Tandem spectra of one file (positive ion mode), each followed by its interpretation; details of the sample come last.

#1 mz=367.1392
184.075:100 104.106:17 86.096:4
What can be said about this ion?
The ion is C10H29N2O8P2+. Another ion of the same compound would help confirm this. Observed at 8.3 min.
Peak assignments: 86.096 C5H12N+; 104.106 C5H14NO+; 184.075 C5H15NO4P+

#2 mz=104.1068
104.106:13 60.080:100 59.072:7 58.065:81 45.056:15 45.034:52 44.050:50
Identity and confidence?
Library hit: Choline; C5H14NO; [M]+; C[N+](C)(C)CCO. May be an in-source fragment of scan 1. Observed at 8.3 min.
Peak assignments: 44.050 C2H6N+ (loss of C3H8O); 45.034 C2H5O+ (loss of C3H9N); 58.065 C3H8N+ dimethyliminium; 60.080 C3H10N+ protonated trimethylamine; 104.106 C5H14NO+ (precursor)

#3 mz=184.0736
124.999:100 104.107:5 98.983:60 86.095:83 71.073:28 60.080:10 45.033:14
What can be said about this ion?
The ion is C5H15NO4P+. Observed at 8.3 min.
Peak assignments: 45.033 C2H5O+; 60.080 C3H10N+; 86.095 C5H12N+ (loss of H3PO4); 98.983 H4O4P+ (loss of C5H11N); 104.107 C5H14NO+ (loss of HPO3); 124.999 C2H6O4P+ (loss of C3H9N)

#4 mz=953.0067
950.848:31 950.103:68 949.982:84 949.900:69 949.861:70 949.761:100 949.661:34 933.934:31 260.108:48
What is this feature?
No annotation. Observed at 8.7 min.

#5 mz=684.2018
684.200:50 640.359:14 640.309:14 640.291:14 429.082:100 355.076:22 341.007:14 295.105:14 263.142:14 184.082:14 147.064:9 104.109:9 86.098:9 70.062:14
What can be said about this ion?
Unassigned. Observed at 9.1 min.

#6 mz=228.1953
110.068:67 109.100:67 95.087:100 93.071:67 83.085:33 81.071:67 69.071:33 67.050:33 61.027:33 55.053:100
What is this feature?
The ion is C13H26NO2+. Observed at 9.7 min.
Peak assignments: 55.053 C4H7+; 61.027 C2H5O2+; 69.071 C5H9+; 81.071 C6H9+; 83.085 C6H11+; 93.071 C7H9+; 95.087 C7H11+; 109.100 C8H13+

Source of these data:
Organism or sample type: Homo sapiens
MS platform: ABI Sciex 6600 TripleTOF
Study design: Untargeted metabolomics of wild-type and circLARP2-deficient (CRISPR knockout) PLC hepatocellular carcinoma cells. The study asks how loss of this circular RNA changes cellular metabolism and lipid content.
Genotype: circLARP2 knockout
Material: Cultured cells
Strain: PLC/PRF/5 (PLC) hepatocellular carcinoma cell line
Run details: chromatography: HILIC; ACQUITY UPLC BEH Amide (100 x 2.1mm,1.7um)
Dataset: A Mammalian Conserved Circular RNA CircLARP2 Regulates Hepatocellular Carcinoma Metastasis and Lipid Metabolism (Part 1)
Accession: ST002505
